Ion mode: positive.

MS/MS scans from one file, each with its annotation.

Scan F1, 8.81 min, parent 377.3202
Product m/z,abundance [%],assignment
69.0700,28,C5H9+
81.0699,5,C6H9+
83.0855,9,C6H11+
125.1326,5,C9H17+
157.1013,10,C12H13+
251.1794,7,C19H23+ loss of C9H18
293.2262,5,C22H29+ loss of C6H12
377.3199,100,C28H41+ precursor
What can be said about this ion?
C28H41+; most likely C28H44O2 as [M+H-2H2O]+. No structure assigned. Estimated probability 0.77.
Structure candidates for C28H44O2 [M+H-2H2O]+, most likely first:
  5,6-Epoxyergosterol, CC(C)C(C)C=CC(C)C1CCC2C3=CC4OC45CC(O)CCC5(C)C3CCC21C: 0.19
  CC(C)C(C)C=CC(C)C1CCC2C3=CCC4(O)CC(O)CCC4(C)C3=CCC21C (in silico): 0.04
  CC(C)C(C)C=CC(C)C1CCC2C3=CC(O)C4=CC(O)CCC4(C)C3CCC21C (in silico): 0.04
  something else: 0.73

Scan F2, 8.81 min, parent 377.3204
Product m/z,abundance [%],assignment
57.0702,4,C4H9+
69.0700,25,C5H9+
81.0700,4,C6H9+
83.0856,8,C6H11+
125.1326,5,C9H17+
157.1014,9,C12H13+
159.1171,4,C12H15+
183.1170,3,C14H15+ loss of C14H26
251.1795,8,C19H23+ loss of C9H18
252.1854,5,
253.1953,5,C19H25+ loss of C9H16
293.2265,6,C22H29+ loss of C6H12
377.3203,100,C28H41+ precursor
Best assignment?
The ion is C28H41+. Class: Steroids and steroid derivatives. Estimated probability 1.00.

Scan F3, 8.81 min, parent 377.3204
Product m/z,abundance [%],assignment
57.0702,5,C4H9+
69.0700,25,C5H9+
81.0700,5,C6H9+
83.0856,7,C6H11+
125.1326,5,C9H17+
157.1014,10,C12H13+
159.1171,5,C12H15+
251.1797,7,C19H23+ loss of C9H18
252.1873,4,C19H24+•
253.1955,6,C19H25+ loss of C9H16
293.2266,6,C22H29+ loss of C6H12
377.3205,100,C28H41+ precursor
Which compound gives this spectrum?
The ion is C28H41+. Estimated probability 1.00.

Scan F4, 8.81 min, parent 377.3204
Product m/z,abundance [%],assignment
57.0702,5,C4H9+
69.0700,24,C5H9+
81.0699,5,C6H9+
83.0856,7,C6H11+
125.1327,5,C9H17+
157.1014,11,C12H13+
159.1170,6,C12H15+
251.1797,6,C19H23+ loss of C9H18
253.1952,5,C19H25+ loss of C9H16
293.2265,5,C22H29+ loss of C6H12
377.3205,100,C28H41+ precursor
Annotation?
The ion is C28H41+. Class: Steroids and steroid derivatives. Estimated probability 1.00.

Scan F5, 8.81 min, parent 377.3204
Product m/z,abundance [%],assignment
69.0701,26,C5H9+
83.0856,8,C6H11+
157.1015,11,C12H13+
251.1799,7,C19H23+ loss of C9H18
377.3206,100,C28H41+ precursor
Which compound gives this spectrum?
The ion is C28H41+. Estimated probability 0.99.
Structure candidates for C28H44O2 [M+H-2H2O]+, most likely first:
  CC(C)C(C)C=CC(C)C1CCC2C3=CC=C4CC(O)C(O)CC4(C)C3CCC21C: 0.06
  5,6-Epoxyergosterol, CC(C)C(C)C=CC(C)C1CCC2C3=CC4OC45CC(O)CCC5(C)C3CCC21C: 0.04
  something else: 0.90
